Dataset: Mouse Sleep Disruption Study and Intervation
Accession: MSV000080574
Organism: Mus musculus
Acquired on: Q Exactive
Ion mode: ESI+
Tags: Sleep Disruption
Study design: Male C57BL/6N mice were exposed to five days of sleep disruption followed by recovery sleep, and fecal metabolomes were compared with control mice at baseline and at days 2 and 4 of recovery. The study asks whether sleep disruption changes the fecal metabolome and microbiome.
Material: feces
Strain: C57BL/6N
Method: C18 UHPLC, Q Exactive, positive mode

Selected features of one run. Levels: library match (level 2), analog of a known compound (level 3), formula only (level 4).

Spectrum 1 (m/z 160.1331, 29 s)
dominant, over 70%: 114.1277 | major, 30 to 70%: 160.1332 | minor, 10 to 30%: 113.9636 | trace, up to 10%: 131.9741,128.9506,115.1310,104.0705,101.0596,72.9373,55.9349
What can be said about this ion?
Composition C8H18NO2+; not identified further. Likely class: Carboxylic acids and derivatives. (p = 1.00).
Peak formulas, by exact mass: 160.1332 C8H18NO2+ precursor; 114.1277 C7H16N+ (loss of CH2O2); 104.0705 C4H10NO2+ (loss of C4H8); 101.0596 C5H9O2+ (loss of C3H9N)

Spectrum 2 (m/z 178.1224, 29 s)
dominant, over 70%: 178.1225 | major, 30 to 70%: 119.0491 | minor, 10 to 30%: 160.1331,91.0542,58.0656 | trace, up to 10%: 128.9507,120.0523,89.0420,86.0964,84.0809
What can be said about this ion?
Composition C11H16NO+; not identified further. (p = 1.00).
Possible structures for C11H16NO [M]+ (probability): (3-formylphenyl)methyl-trimethylazanium, C[N+](C)(C)Cc1cccc(C=O)c1 34%; (2-formylphenyl)methyl-trimethylazanium, C[N+](C)(C)Cc1ccccc1C=O 27%; trimethyl(phenacyl)azanium, C[N+](C)(C)CC(=O)c1ccccc1 16%; (4-formylphenyl)methyl-trimethylazanium, C[N+](C)(C)Cc1ccc(C=O)cc1 4%; something else 19%
Peak formulas, by exact mass: 178.1225 C11H16NO+ precursor; 119.0491 C8H7O+ (loss of C3H9N); 91.0542 C7H7+ (loss of C4H9NO); 86.0964 C5H12N+ (loss of C6H4O); 84.0809 C5H10N+ (loss of C6H6O); 58.0656 C3H8N+

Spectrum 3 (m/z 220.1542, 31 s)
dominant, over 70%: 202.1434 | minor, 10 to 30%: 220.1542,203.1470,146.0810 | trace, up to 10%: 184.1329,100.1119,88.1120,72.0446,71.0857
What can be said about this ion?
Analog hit: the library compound | CCCC(C)NC(C=O)C(O)C(O)C(O)CO | [M+H]+ | delta -30.0106 | -CH2O. Likely C10H21NO4, observed as [M+H]+. The scaffold is a hypothesis.
Peak formulas, by exact mass: 220.1542 C10H22NO4+ precursor; 202.1434 C10H20NO3+ (loss of H2O); 184.1329 C10H18NO2+ (loss of 2 H2O); 100.1119 C6H14N+; 72.0446 C3H6NO+; 71.0857 C5H11+

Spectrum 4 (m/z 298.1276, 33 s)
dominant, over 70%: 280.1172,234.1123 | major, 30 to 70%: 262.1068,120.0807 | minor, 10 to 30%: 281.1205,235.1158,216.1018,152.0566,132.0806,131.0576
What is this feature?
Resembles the [M+H]+ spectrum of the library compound (O=CC(NC(Cc1ccccc1)C(=O)O)C(O)C(O)C(O)CO, m/z 328.1391); the precursor differs by -CH2O. Formula C14H19NO6, [M+H]+. The formula is firmer than the structure.
Peak formulas, by exact mass: 280.1172 C14H18NO5+ (loss of H2O); 262.1068 C14H16NO4+ (loss of 2 H2O); 234.1123 C13H16NO3+ (loss of CH2O2 + H2O); 216.1018 C13H14NO2+ (loss of CH6O4); 132.0806 C9H10N+; 120.0807 C8H10N+

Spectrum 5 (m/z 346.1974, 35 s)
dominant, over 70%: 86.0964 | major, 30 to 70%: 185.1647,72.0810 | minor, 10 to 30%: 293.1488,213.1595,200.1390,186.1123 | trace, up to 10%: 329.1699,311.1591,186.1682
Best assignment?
C15H28N3O6+; most likely C15H27N3O6 as [M+H]+. No structure assigned. (p = 0.99).
Possible structures for C15H27N3O6 [M+H]+ (probability): Val-Leu-Asp, CC(C)CC(NC(=O)C(N)C(C)C)C(=O)NC(CC(=O)O)C(=O)O 7%; Val-Ile-Asp, CCC(C)C(NC(=O)C(N)C(C)C)C(=O)NC(CC(=O)O)C(=O)O 4%; something else 89%
Peak formulas, by exact mass: 329.1699 C15H25N2O6+ (loss of NH3); 311.1591 C15H23N2O5+ (loss of H2O + NH3); 293.1488 C15H21N2O4+ (loss of 2 H2O + NH3); 213.1595 C11H21N2O2+; 200.1390 C9H18N3O2+; 186.1123 C9H16NO3+; 185.1647 C10H21N2O+; 86.0964 C5H12N+; 72.0810 C4H10N+

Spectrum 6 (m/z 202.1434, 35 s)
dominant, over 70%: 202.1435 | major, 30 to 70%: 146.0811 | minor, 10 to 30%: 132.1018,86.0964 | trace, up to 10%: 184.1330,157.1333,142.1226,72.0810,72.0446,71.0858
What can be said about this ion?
Composition C10H20NO3+; not identified further. (p = 1.00).
Peak formulas, by exact mass: 202.1435 C10H20NO3+ precursor; 184.1330 C10H18NO2+ (loss of H2O); 146.0811 C6H12NO3+ (loss of C4H8); 142.1226 C8H16NO+ (loss of C2H4O2); 132.1018 C6H14NO2+ (loss of C4H6O); 86.0964 C5H12N+; 72.0810 C4H10N+; 72.0446 C3H6NO+; 71.0858 C5H11+

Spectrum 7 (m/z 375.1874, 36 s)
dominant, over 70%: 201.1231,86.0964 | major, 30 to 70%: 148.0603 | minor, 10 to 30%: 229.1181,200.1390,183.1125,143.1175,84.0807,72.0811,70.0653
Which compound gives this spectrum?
C15H27N4O7+; most likely C15H26N4O7 as [M+H]+. No structure assigned. Likely class: Polypeptides. (p = 0.94).
Peak formulas, by exact mass: 229.1181 C10H17N2O4+; 201.1231 C9H17N2O3+; 200.1390 C9H18N3O2+; 183.1125 C9H15N2O2+; 148.0603 C5H10NO4+; 143.1175 C7H15N2O+; 86.0964 C5H12N+; 84.0807 C5H10N+; 72.0811 C4H10N+; 70.0653 C4H8N+

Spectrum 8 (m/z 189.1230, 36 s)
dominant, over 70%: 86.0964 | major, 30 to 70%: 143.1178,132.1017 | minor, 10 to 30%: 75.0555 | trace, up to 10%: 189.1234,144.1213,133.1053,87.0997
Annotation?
C8H17N2O3+; most likely C8H16N2O3 as [M+H]+. No structure assigned. (p = 0.97).
Possible structures for C8H16N2O3 [M+H]+ (probability): Gly-Ile, CCC(C)C(NC(=O)CN)C(=O)O 15%; Gly-Leu, CC(C)CC(NC(=O)CN)C(=O)O 12%; something else 73%
Peak formulas, by exact mass: 189.1234 C8H17N2O3+ precursor; 143.1178 C7H15N2O+ (loss of CH2O2); 132.1017 C6H14NO2+ (loss of C2H3NO); 86.0964 C5H12N+; 75.0555 C2H7N2O+

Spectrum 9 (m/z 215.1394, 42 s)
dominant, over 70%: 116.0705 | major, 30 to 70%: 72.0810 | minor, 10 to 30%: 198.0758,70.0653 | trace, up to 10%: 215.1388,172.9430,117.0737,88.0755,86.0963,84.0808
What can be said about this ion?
[M+H]+ of Valylproline (C10H18N2O3); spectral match. CC(C)C(N)C(=O)N1CCCC1C(=O)O.
Peak formulas, by exact mass: 215.1388 C10H19N2O3+ precursor; 116.0705 C5H10NO2+ (loss of C5H9NO); 86.0963 C5H12N+; 84.0808 C5H10N+; 72.0810 C4H10N+ valine immonium; 70.0653 C4H8N+ pyrrolinium (proline/pyrrolidine immonium)

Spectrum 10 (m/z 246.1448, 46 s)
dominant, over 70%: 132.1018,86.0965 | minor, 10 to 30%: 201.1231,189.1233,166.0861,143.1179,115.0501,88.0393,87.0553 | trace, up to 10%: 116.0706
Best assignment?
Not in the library, but it fragments like aspartylleucine (CC(C)CC(NC(=O)C(N)CC(=O)O)C(=O)O) offset by -0.9840 = +HN -O. That gives C10H19N3O4 ([M+H]+). Suggests O replaced by NH (such as acid to amide). The link is tentative.
Peak formulas, by exact mass: 201.1231 C9H17N2O3+ (loss of CH3NO); 189.1233 C8H17N2O3+ (loss of C2H3NO); 166.0861 C9H12NO2+ (loss of CH8N2O2); 143.1179 C7H15N2O+; 132.1018 C6H14NO2+; 116.0706 C5H10NO2+; 115.0501 C4H7N2O2+; 88.0393 C3H6NO2+; 87.0553 C3H7N2O+; 86.0965 C5H12N+

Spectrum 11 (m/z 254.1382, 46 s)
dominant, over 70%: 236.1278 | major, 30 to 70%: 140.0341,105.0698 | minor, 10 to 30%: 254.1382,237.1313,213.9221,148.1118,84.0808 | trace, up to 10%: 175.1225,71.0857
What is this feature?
C13H20NO4+; most likely C13H19NO4 as [M+H]+. No structure assigned. (p = 0.78).
Peak formulas, by exact mass: 254.1382 C13H20NO4+ precursor; 236.1278 C13H18NO3+ (loss of H2O); 148.1118 C10H14N+; 140.0341 C6H6NO3+; 105.0698 C8H9+; 84.0808 C5H10N+; 71.0857 C5H11+

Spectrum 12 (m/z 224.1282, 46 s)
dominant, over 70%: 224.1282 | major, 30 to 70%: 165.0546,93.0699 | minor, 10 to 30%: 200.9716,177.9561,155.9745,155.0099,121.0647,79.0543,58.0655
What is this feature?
Composition C12H18NO3+; not identified further. (p = 1.00).
Peak formulas, by exact mass: 224.1282 C12H18NO3+ precursor; 165.0546 C9H9O3+ (loss of C3H9N); 121.0647 C8H9O+; 93.0699 C7H9+; 79.0543 C6H7+; 58.0655 C3H8N+

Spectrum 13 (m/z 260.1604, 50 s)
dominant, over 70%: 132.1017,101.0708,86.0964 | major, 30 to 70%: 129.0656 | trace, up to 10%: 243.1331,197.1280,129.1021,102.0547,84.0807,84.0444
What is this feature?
C11H22N3O4+; most likely C11H21N3O4 as [M+H]+. No structure assigned. (p = 1.00).
Peak formulas, by exact mass: 243.1331 C11H19N2O4+ (loss of NH3); 197.1280 C10H17N2O2+ (loss of CH5NO2); 132.1017 C6H14NO2+; 129.1021 C6H13N2O+; 129.0656 C5H9N2O2+; 102.0547 C4H8NO2+; 101.0708 C4H9N2O+; 86.0964 C5H12N+; 84.0807 C5H10N+; 84.0444 C4H6NO+

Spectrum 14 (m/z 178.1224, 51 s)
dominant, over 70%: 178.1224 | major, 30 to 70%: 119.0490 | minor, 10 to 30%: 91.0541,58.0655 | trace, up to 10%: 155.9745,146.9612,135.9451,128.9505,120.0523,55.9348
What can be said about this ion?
Composition C11H16NO+; not identified further. May be an in-source fragment. (p = 1.00).
Peak formulas, by exact mass: 178.1224 C11H16NO+ precursor; 119.0490 C8H7O+ (loss of C3H9N); 91.0541 C7H7+ (loss of C4H9NO); 58.0655 C3H8N+

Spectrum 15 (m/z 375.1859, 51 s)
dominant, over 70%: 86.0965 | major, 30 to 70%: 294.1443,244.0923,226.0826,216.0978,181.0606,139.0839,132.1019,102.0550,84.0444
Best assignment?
C15H27N4O7+; most likely C15H26N4O7 as [M+H]+. No structure assigned. (p = 0.96).
Possible structures for C15H26N4O7 [M+H]+ (probability): Asn-Glu-Ile, CCC(C)C(NC(=O)C(CCC(=O)O)NC(=O)C(N)CC(N)=O)C(=O)O 9%; Asn-Glu-Leu, CC(C)CC(NC(=O)C(CCC(=O)O)NC(=O)C(N)CC(N)=O)C(=O)O 6%; something else 85%
Peak formulas, by exact mass: 294.1443 C14H20N3O4+ (loss of CH7NO3); 244.0923 C9H14N3O5+; 226.0826 C9H12N3O4+; 216.0978 C8H14N3O4+; 181.0606 C8H9N2O3+; 132.1019 C6H14NO2+; 102.0550 C4H8NO2+; 86.0965 C5H12N+; 84.0444 C4H6NO+

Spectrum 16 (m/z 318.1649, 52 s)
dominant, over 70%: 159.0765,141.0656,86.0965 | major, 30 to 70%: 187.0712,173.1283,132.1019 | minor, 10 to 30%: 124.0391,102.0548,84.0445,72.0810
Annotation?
C13H24N3O6+; most likely C13H23N3O6 as [M+H]+. No structure assigned. (p = 0.98).
Peak formulas, by exact mass: 187.0712 C7H11N2O4+; 173.1283 C8H17N2O2+; 159.0765 C6H11N2O3+; 141.0656 C6H9N2O2+; 132.1019 C6H14NO2+; 124.0391 C6H6NO2+; 102.0548 C4H8NO2+; 86.0965 C5H12N+; 84.0445 C4H6NO+; 72.0810 C4H10N+

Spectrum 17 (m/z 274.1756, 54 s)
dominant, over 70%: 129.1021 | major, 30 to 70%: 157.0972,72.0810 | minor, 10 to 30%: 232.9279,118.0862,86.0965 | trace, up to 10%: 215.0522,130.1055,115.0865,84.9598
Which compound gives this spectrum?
C12H24N3O4+; most likely C12H23N3O4 as [M+H]+. No structure assigned. (p = 0.99).
Possible structures for C12H23N3O4 [M+H]+ (probability): Gly-Val-Val, CC(C)C(NC(=O)C(NC(=O)CN)C(C)C)C(=O)O 24%; something else 76%
Peak formulas, by exact mass: 157.0972 C7H13N2O2+; 129.1021 C6H13N2O+; 118.0862 C5H12NO2+; 115.0865 C5H11N2O+; 86.0965 C5H12N+; 72.0810 C4H10N+

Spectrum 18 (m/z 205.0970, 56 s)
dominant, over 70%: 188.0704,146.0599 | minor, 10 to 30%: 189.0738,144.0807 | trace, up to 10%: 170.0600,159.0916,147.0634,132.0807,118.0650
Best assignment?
C11H12N2O2, seen as [M+H]+. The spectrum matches Tryptophan, NC(Cc1c[nH]c2ccccc12)C(=O)O (MSI level 2). The isomer O=C(O)CNCc1c[nH]c2ccccc12 fits about as well.
Peak formulas, by exact mass: 188.0704 C11H10NO2+ (loss of NH3); 170.0600 C11H8NO+ (loss of H2O + NH3); 159.0916 C10H11N2+ (loss of CH2O2); 146.0599 C9H8NO+ (loss of C2H5NO); 144.0807 C10H10N+ (loss of CH3NO2); 132.0807 C9H10N+ (loss of C2H3NO2); 118.0650 C8H8N+ (loss of C3H5NO2)

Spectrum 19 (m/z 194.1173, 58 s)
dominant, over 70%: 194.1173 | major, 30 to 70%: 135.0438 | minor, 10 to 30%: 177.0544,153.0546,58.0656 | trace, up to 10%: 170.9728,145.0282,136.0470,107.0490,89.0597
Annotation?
C11H16NO2+; most likely C11H15NO2 as [M+H]+. No structure assigned. (p = 0.91).
Peak formulas, by exact mass: 194.1173 C11H16NO2+ precursor; 135.0438 C8H7O2+ (loss of C3H9N); 107.0490 C7H7O+ (loss of C4H9NO); 58.0656 C3H8N+

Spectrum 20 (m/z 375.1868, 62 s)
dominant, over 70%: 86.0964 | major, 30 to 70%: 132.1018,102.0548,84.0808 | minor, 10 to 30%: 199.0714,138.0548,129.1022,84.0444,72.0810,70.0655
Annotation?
C15H27N4O7+; most likely C15H26N4O7 as [M+H]+. No structure assigned. (p = 0.90).
Peak formulas, by exact mass: 199.0714 C8H11N2O4+; 138.0548 C7H8NO2+; 132.1018 C6H14NO2+; 129.1022 C6H13N2O+; 102.0548 C4H8NO2+; 86.0964 C5H12N+; 84.0808 C5H10N+; 84.0444 C4H6NO+; 72.0810 C4H10N+; 70.0655 C4H8N+

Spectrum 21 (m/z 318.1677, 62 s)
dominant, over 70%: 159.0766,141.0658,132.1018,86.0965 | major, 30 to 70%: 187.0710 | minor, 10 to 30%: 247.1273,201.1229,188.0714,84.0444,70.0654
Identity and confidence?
C13H24N3O6+; most likely C13H23N3O6 as [M+H]+. No structure assigned. (p = 0.98).
Peak formulas, by exact mass: 247.1273 C10H19N2O5+ (loss of C3H5NO); 201.1229 C9H17N2O3+; 187.0710 C7H11N2O4+; 159.0766 C6H11N2O3+; 141.0658 C6H9N2O2+; 132.1018 C6H14NO2+; 86.0965 C5H12N+; 84.0444 C4H6NO+; 70.0654 C4H8N+

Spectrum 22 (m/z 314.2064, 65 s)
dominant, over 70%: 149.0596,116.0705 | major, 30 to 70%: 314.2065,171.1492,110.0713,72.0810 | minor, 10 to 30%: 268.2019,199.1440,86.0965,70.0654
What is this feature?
C15H28N3O4+; most likely C15H27N3O4 as [M+H]+. No structure assigned. (p = 0.97).
Possible structures for C15H27N3O4 [M+H]+ (probability): Val-Val-Pro, CC(C)C(N)C(=O)NC(C(=O)N1CCCC1C(=O)O)C(C)C 28%; something else 72%
Peak formulas, by exact mass: 314.2065 C15H28N3O4+ precursor; 268.2019 C14H26N3O2+ (loss of CH2O2); 199.1440 C10H19N2O2+; 171.1492 C9H19N2O+; 149.0596 C9H9O2+; 116.0705 C5H10NO2+; 110.0713 C5H8N3+; 86.0965 C5H12N+; 72.0810 C4H10N+; 70.0654 C4H8N+

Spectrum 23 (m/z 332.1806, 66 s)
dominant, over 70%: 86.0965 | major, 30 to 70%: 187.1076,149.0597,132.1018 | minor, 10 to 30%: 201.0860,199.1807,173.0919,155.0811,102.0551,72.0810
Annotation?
C14H26N3O6+; most likely C14H25N3O6 as [M+H]+. No structure assigned. (p = 0.99).
Peak formulas, by exact mass: 201.0860 C8H13N2O4+; 199.1807 C11H23N2O+; 187.1076 C8H15N2O3+; 173.0919 C7H13N2O3+; 155.0811 C7H11N2O2+; 149.0597 C9H9O2+; 132.1018 C6H14NO2+; 102.0551 C4H8NO2+; 86.0965 C5H12N+; 72.0810 C4H10N+

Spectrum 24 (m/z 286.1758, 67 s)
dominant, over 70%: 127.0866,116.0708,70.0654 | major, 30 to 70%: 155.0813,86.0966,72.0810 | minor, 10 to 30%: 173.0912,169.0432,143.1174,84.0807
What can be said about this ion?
C13H24N3O4+; most likely C13H23N3O4 as [M+H]+. No structure assigned. (p = 0.97).
Possible structures for C13H23N3O4 [M+H]+ (probability): Gly-Pro-Ile, CCC(C)C(NC(=O)C1CCCN1C(=O)CN)C(=O)O 15%; Gly-Pro-Leu, CC(C)CC(NC(=O)C1CCCN1C(=O)CN)C(=O)O 10%; something else 75%
Peak formulas, by exact mass: 173.0912 C7H13N2O3+; 155.0813 C7H11N2O2+; 143.1174 C7H15N2O+; 127.0866 C6H11N2O+; 116.0708 C5H10NO2+; 86.0966 C5H12N+; 84.0807 C5H10N+; 72.0810 C4H10N+; 70.0654 C4H8N+

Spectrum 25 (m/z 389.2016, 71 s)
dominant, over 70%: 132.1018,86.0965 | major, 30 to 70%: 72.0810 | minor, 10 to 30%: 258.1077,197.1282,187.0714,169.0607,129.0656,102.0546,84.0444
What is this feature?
C16H29N4O7+; most likely C16H28N4O7 as [M+H]+. No structure assigned. (p = 0.96).
Peak formulas, by exact mass: 258.1077 C10H16N3O5+; 197.1282 C10H17N2O2+; 187.0714 C7H11N2O4+; 169.0607 C7H9N2O3+; 132.1018 C6H14NO2+; 129.0656 C5H9N2O2+; 102.0546 C4H8NO2+; 86.0965 C5H12N+; 84.0444 C4H6NO+; 72.0810 C4H10N+

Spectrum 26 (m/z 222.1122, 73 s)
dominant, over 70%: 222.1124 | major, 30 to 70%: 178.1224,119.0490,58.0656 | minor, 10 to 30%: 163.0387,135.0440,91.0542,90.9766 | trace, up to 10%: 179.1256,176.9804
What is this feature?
Composition C12H16NO3+; not identified further. (p = 1.00).
Possible structures for C12H16NO3 [M]+ (probability): C[N+](C)(C)CC(=O)c1ccc(C(=O)O)cc1 (in silico) 9%; C[N+](C)(C)C(C(=O)O)C(=O)c1ccccc1 (in silico) 7%; something else 84%
Peak formulas, by exact mass: 222.1124 C12H16NO3+ precursor; 178.1224 C11H16NO+ (loss of CO2); 163.0387 C9H7O3+ (loss of C3H9N); 135.0440 C8H7O2+ (loss of C4H9NO); 119.0490 C8H7O+; 91.0542 C7H7+; 58.0656 C3H8N+

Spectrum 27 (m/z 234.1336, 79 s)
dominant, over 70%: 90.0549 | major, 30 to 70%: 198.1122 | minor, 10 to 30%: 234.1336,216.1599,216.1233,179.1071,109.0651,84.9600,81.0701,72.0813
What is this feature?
Ion formula probably C10H20NO5+. (p = 0.70).
Possible structures for C10H19NO5 [M+H]+ (probability): CC(O)C(C)(C)C(O)C(=O)NCCC(=O)O 36%; something else 64%
Peak formulas, by exact mass: 234.1336 C10H20NO5+ precursor; 216.1233 C10H18NO4+ (loss of H2O); 198.1122 C10H16NO3+ (loss of 2 H2O); 109.0651 C7H9O+; 90.0549 C3H8NO2+; 81.0701 C6H9+; 72.0813 C4H10N+

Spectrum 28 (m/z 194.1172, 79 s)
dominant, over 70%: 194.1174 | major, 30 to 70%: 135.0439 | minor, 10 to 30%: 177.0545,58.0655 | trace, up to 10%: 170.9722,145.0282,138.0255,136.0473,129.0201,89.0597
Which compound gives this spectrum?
Composition C11H16NO2+; not identified further. (p = 1.00).
Possible structures for C11H16NO2 [M]+ (probability): (4-carboxyphenyl)methyl-trimethylazanium, C[N+](C)(C)Cc1ccc(C(=O)O)cc1 15%; something else 85%
Peak formulas, by exact mass: 194.1174 C11H16NO2+ precursor; 135.0439 C8H7O2+ (loss of C3H9N); 58.0655 C3H8N+

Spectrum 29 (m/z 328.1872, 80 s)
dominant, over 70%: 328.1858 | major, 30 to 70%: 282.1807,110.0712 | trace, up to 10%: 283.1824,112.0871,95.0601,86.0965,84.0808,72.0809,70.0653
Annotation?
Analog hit: a known compound | CCCCCCCCC(=O)NC(Cc1c[nH]cn1)C(=O)O | [M+H]+ | delta +31.9898 | +O2. Formula C15H25N3O5, [M+H]+. The scaffold is a hypothesis.
Peak formulas, by exact mass: 328.1858 C15H26N3O5+ precursor; 282.1807 C14H24N3O3+ (loss of CH2O2); 112.0871 C5H10N3+; 110.0712 C5H8N3+; 95.0601 C5H7N2+; 86.0965 C5H12N+; 84.0808 C5H10N+; 72.0809 C4H10N+; 70.0653 C4H8N+

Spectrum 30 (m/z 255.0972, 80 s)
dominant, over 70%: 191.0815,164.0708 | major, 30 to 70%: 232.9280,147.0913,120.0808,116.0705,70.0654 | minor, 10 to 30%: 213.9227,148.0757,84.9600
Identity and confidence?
Composition C11H15N2O5+; not identified further. (p = 0.99).
Peak formulas, by exact mass: 191.0815 C10H11N2O2+ (loss of CH2O2 + H2O); 164.0708 C9H10NO2+ (loss of C2H5NO3); 148.0757 C9H10NO+; 147.0913 C9H11N2+; 120.0808 C8H10N+; 116.0705 C5H10NO2+; 70.0654 C4H8N+

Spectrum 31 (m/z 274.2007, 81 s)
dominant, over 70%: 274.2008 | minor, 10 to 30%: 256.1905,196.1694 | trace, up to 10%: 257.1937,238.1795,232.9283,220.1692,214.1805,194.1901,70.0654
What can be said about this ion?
C14H28NO4+; most likely C14H27NO4 as [M+H]+. No structure assigned. (p = 0.96).
Possible structures for C14H27NO4 [M+H]+ (probability): CC1NC(CCCCCC(O)CC(=O)O)CCC1O (in silico) 15%; CCCC(O)CC1CCCC(CC(O)CC(=O)O)N1 (in silico) 4%; something else 81%
Peak formulas, by exact mass: 274.2008 C14H28NO4+ precursor; 256.1905 C14H26NO3+ (loss of H2O); 238.1795 C14H24NO2+ (loss of 2 H2O); 220.1692 C14H22NO+ (loss of 3 H2O); 214.1805 C12H24NO2+ (loss of C2H4O2); 196.1694 C12H22NO+ (loss of C2H6O3); 194.1901 C13H24N+ (loss of CH4O4); 70.0654 C4H8N+

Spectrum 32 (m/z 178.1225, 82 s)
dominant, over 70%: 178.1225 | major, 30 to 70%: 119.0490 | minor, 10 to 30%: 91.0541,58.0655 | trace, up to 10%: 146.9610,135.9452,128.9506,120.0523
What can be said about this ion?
Composition C11H16NO+; not identified further. Likely class: Benzene and substituted derivatives. (p = 1.00).
Possible structures for C11H16NO [M]+ (probability): (3-formylphenyl)methyl-trimethylazanium, C[N+](C)(C)Cc1cccc(C=O)c1 34%; (2-formylphenyl)methyl-trimethylazanium, C[N+](C)(C)Cc1ccccc1C=O 27%; trimethyl(phenacyl)azanium, C[N+](C)(C)CC(=O)c1ccccc1 16%; (4-formylphenyl)methyl-trimethylazanium, C[N+](C)(C)Cc1ccc(C=O)cc1 4%; something else 19%
Peak formulas, by exact mass: 178.1225 C11H16NO+ precursor; 119.0490 C8H7O+ (loss of C3H9N); 91.0541 C7H7+ (loss of C4H9NO); 58.0655 C3H8N+

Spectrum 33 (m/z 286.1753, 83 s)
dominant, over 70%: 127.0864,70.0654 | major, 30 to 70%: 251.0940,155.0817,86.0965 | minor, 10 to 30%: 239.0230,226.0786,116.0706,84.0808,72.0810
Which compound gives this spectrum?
C13H24N3O4+; most likely C13H23N3O4 as [M+H]+. No structure assigned. (p = 0.96).
Possible structures for C13H23N3O4 [M+H]+ (probability): Gly-Pro-Ile, CCC(C)C(NC(=O)C1CCCN1C(=O)CN)C(=O)O 15%; Gly-Pro-Leu, CC(C)CC(NC(=O)C1CCCN1C(=O)CN)C(=O)O 10%; something else 75%
Peak formulas, by exact mass: 155.0817 C7H11N2O2+; 127.0864 C6H11N2O+; 116.0706 C5H10NO2+; 86.0965 C5H12N+; 84.0808 C5H10N+; 72.0810 C4H10N+; 70.0654 C4H8N+

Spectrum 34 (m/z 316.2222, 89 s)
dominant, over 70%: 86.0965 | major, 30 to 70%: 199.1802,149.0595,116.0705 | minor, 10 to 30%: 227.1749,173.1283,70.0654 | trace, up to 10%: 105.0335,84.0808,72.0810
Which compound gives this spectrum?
C15H30N3O4+; most likely C15H29N3O4 as [M+H]+. No structure assigned. (p = 0.99).
Peak formulas, by exact mass: 227.1749 C12H23N2O2+ (loss of C3H7NO2); 199.1802 C11H23N2O+; 173.1283 C8H17N2O2+; 149.0595 C9H9O2+; 116.0705 C5H10NO2+; 105.0335 C7H5O+; 86.0965 C5H12N+; 84.0808 C5H10N+; 72.0810 C4H10N+; 70.0654 C4H8N+

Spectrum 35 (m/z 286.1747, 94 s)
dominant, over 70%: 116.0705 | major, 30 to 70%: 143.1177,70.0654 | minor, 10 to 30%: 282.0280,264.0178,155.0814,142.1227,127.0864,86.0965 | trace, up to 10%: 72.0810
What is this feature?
C13H24N3O4+; most likely C13H23N3O4 as [M+H]+. No structure assigned. (p = 0.97).
Possible structures for C13H23N3O4 [M+H]+ (probability): Gly-Ile-Pro, CCC(C)C(NC(=O)CN)C(=O)N1CCCC1C(=O)O 39%; something else 61%
Peak formulas, by exact mass: 155.0814 C7H11N2O2+; 143.1177 C7H15N2O+; 142.1227 C8H16NO+; 127.0864 C6H11N2O+; 116.0705 C5H10NO2+; 86.0965 C5H12N+; 72.0810 C4H10N+; 70.0654 C4H8N+

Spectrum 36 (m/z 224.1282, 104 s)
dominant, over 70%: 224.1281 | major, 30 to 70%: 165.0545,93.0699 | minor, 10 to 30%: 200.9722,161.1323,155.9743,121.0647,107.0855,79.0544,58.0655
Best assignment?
Composition C12H18NO3+; not identified further. (p = 1.00).
Peak formulas, by exact mass: 224.1281 C12H18NO3+ precursor; 165.0545 C9H9O3+ (loss of C3H9N); 121.0647 C8H9O+; 107.0855 C8H11+; 93.0699 C7H9+; 79.0544 C6H7+; 58.0655 C3H8N+

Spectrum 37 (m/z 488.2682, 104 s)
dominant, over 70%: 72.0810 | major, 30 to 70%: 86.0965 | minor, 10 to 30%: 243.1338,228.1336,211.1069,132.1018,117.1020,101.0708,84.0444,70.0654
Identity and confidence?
C21H38N5O8+; most likely C21H37N5O8 as [M+H]+. No structure assigned. (p = 0.90).
Possible structures for C21H37N5O8 [M+H]+ (probability): CC(C)CC(NC(=O)C(CCC(=O)O)NC(=O)C(CCC(N)=O)NC(=O)C(N)C(C)C)C(=O)O (in silico) 9%; CCC(C)C(NC(=O)C(CCC(=O)O)NC(=O)C(CCC(N)=O)NC(=O)C(N)C(C)C)C(=O)O (in silico) 4%; something else 87%
Peak formulas, by exact mass: 243.1338 C11H19N2O4+; 228.1336 C10H18N3O3+; 211.1069 C10H15N2O3+; 132.1018 C6H14NO2+; 117.1020 C5H13N2O+; 101.0708 C4H9N2O+; 86.0965 C5H12N+; 84.0444 C4H6NO+; 72.0810 C4H10N+; 70.0654 C4H8N+

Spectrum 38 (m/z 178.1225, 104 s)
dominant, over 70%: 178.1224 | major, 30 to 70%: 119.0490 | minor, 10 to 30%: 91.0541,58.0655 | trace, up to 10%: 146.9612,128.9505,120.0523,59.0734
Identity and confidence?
Composition C11H16NO+; not identified further. Likely class: Benzene and substituted derivatives. (p = 1.00).
Possible structures for C11H16NO [M]+ (probability): (3-formylphenyl)methyl-trimethylazanium, C[N+](C)(C)Cc1cccc(C=O)c1 34%; (2-formylphenyl)methyl-trimethylazanium, C[N+](C)(C)Cc1ccccc1C=O 27%; trimethyl(phenacyl)azanium, C[N+](C)(C)CC(=O)c1ccccc1 16%; (4-formylphenyl)methyl-trimethylazanium, C[N+](C)(C)Cc1ccc(C=O)cc1 4%; something else 19%
Peak formulas, by exact mass: 178.1224 C11H16NO+ precursor; 119.0490 C8H7O+ (loss of C3H9N); 91.0541 C7H7+ (loss of C4H9NO); 58.0655 C3H8N+
